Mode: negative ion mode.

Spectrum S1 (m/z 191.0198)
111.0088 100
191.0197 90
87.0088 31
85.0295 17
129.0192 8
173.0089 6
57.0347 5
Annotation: Citric acid, C6H8O7, [M-H]-, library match (level 2). SMILES C(C(=O)O)C(O)(CC(=O)O)C(=O)O. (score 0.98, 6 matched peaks).

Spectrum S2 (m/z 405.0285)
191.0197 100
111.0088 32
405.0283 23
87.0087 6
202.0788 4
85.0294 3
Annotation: Formula only (level 4): ion C18H13O9S-; adduct uncertain.

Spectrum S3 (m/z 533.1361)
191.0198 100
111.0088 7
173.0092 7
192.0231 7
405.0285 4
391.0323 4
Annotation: Ion C18H29O18-, likely [M-H]- of C18H30O18; structure open. Confidence 0.98.

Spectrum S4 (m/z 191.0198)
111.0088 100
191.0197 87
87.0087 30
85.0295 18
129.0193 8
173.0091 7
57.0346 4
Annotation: Putatively Citric acid (C6H8O7, [M-H]-): O=C(O)CC(O)(CC(=O)O)C(=O)O Regioisomers cannot be ruled out by MS2. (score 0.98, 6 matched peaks) Co-elutes with S2, which gives this ion as a fragment: possibly formed in the source.

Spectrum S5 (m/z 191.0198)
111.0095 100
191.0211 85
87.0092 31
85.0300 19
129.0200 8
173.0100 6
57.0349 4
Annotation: Ion formula C6H7O7-; adduct and structure open. Confidence 1.00.

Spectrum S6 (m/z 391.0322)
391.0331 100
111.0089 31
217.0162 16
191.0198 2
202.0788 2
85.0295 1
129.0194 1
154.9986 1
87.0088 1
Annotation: Not annotated.

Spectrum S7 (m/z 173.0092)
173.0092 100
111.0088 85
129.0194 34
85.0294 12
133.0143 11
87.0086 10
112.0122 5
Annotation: Ion formula C6H5O6-; adduct and structure open. Confidence 1.00.

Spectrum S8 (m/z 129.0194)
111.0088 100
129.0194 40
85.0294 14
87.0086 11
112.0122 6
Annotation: Ion formula C5H5O4-; adduct and structure open. Confidence 1.00.

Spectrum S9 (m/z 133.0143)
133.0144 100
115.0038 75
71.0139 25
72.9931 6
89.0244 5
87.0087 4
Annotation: [M-H]-, C4H6O5, O=C(O)CC(O)C(=O)O, Malic acid [level 2]. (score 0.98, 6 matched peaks).

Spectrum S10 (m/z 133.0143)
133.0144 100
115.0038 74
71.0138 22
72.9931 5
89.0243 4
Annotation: Neutral formula C4H6O5 ([M-H]-); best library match Malic acid, SMILES O=C(O)CC(O)C(=O)O.

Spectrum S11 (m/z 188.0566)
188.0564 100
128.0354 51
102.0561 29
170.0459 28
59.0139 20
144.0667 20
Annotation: [M-H]-, C7H11NO5, CC(=O)NC(CCC(=O)O)C(=O)O, N-acetyl-dl-glutamic acid [level 2] Stereochemistry is not determined. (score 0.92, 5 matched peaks).

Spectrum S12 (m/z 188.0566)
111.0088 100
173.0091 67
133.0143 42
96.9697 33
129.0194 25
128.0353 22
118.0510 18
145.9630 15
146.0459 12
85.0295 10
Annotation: Ion formula C7H10NO5-; adduct and structure open. Likely class: Carboxylic acids and derivatives. Confidence 0.91.

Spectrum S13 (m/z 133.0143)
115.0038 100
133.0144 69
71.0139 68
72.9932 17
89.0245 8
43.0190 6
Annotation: [M-H]- of Malic acid (C4H6O5); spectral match. O=C(O)C(O)CC(=O)O. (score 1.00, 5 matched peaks) Co-elutes with S12, which gives this ion as a fragment: possibly formed in the source.

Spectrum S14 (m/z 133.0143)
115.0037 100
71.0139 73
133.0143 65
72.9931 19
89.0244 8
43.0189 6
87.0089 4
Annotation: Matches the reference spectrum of Malic acid. Formula C4H6O5, ion [M-H]-, structure OC(CC(=O)O)C(=O)O. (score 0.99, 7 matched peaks) Co-elutes with S12, which gives this ion as a fragment: possibly formed in the source.

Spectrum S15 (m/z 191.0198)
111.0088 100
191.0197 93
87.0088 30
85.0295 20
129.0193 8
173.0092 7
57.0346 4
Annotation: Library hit: Citric acid; C6H8O7; [M-H]-; O=C(O)CC(O)(CC(=O)O)C(=O)O. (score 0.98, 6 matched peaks).

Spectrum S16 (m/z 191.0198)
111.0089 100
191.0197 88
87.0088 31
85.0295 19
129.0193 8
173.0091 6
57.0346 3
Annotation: C6H8O7, seen as [M-H]-. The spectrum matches Citric acid, O=C(O)CC(O)(CC(=O)O)C(=O)O (MSI level 2). No standard was run, so an isomer is possible. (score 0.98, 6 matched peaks).

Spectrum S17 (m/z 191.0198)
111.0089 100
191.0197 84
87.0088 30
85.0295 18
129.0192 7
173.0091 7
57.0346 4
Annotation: Neutral formula C6H8O7 ([M-H]-); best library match Citric acid, SMILES O=C(O)CC(O)(CC(=O)O)C(=O)O. No standard was run, so an isomer is possible. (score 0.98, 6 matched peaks).

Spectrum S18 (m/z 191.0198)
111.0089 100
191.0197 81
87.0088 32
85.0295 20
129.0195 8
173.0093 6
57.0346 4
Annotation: C6H8O7, seen as [M-H]-. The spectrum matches Citric acid, C(=O)(O)CC(O)(CC(=O)O)C(=O)O (MSI level 2). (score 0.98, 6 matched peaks).

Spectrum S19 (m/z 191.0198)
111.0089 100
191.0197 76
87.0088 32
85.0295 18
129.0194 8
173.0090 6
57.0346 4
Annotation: Neutral formula C6H8O7 ([M-H]-); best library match Citric acid, SMILES O=C(O)CC(O)(CC(=O)O)C(=O)O. No standard was run, so an isomer is possible. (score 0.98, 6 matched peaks).

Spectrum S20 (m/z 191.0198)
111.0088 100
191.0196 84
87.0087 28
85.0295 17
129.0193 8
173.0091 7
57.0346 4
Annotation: C6H8O7, seen as [M-H]-. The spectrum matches Citric acid, O=C(O)CC(O)(CC(=O)O)C(=O)O (MSI level 2). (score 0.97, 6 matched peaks).

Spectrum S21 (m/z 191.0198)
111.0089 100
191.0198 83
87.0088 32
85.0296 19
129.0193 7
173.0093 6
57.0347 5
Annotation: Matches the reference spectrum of Citric acid. Formula C6H8O7, ion [M-H]-, structure O=C(O)CC(O)(CC(=O)O)C(=O)O.

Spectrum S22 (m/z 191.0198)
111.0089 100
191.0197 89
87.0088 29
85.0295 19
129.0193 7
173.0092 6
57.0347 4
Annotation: C6H8O7, seen as [M-H]-. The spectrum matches Citric acid, O=C(O)CC(O)(CC(=O)O)C(=O)O (MSI level 2). Regioisomers cannot be ruled out by MS2.

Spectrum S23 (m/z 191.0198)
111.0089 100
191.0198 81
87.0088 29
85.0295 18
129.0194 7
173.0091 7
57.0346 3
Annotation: Putatively Citric acid (C6H8O7, [M-H]-): O=C(O)CC(O)(CC(=O)O)C(=O)O Regioisomers cannot be ruled out by MS2. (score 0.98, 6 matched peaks).

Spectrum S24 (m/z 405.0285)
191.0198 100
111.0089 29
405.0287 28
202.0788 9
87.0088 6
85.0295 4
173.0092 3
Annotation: Level 4: C18H13O9S-.

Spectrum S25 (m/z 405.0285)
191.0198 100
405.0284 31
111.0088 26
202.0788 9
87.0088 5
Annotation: Formula only (level 4): ion C18H13O9S-; adduct uncertain.

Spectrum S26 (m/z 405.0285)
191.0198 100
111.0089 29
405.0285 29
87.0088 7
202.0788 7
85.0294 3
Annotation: Level 4: C18H13O9S-.

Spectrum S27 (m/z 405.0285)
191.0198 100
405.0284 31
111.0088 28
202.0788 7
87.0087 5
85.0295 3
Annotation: Formula only (level 4): ion C18H13O9S-; adduct uncertain.

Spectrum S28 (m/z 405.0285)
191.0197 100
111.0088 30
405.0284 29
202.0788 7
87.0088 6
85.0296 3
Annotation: Precursor ion composition C18H13O9S-; no structure assigned.

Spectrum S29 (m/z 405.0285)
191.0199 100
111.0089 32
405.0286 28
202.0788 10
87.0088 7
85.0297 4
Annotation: Formula only (level 4): ion C18H13O9S-; adduct uncertain.

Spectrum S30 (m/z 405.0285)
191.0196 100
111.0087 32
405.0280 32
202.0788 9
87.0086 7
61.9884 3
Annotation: Formula only (level 4): ion C18H13O9S-; adduct uncertain.

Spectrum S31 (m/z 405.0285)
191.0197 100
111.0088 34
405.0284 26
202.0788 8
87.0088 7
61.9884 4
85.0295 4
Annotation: The ion is best explained as C18H13O9S-.

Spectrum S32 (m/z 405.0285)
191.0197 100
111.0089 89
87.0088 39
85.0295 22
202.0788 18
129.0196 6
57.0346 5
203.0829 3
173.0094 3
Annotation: Formula only (level 4): ion C18H13O9S-; adduct uncertain.

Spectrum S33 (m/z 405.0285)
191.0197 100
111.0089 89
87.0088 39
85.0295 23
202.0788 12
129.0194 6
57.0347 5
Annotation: The ion is best explained as C18H13O9S-.

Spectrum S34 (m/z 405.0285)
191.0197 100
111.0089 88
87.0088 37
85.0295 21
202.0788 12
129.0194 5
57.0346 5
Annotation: The ion is best explained as C18H13O9S-.

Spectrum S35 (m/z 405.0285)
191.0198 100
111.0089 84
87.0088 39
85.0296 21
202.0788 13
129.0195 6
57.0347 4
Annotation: Formula only (level 4): ion C18H13O9S-; adduct uncertain.

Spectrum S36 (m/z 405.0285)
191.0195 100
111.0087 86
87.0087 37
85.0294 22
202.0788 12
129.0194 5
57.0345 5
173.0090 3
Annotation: Formula only (level 4): ion C18H13O9S-; adduct uncertain.

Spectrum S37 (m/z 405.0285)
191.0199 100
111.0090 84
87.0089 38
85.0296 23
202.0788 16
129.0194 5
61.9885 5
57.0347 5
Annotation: Formula only (level 4): ion C18H13O9S-; adduct uncertain.

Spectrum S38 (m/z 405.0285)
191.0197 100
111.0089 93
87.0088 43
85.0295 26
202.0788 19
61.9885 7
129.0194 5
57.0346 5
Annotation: Level 4: C18H13O9S-.
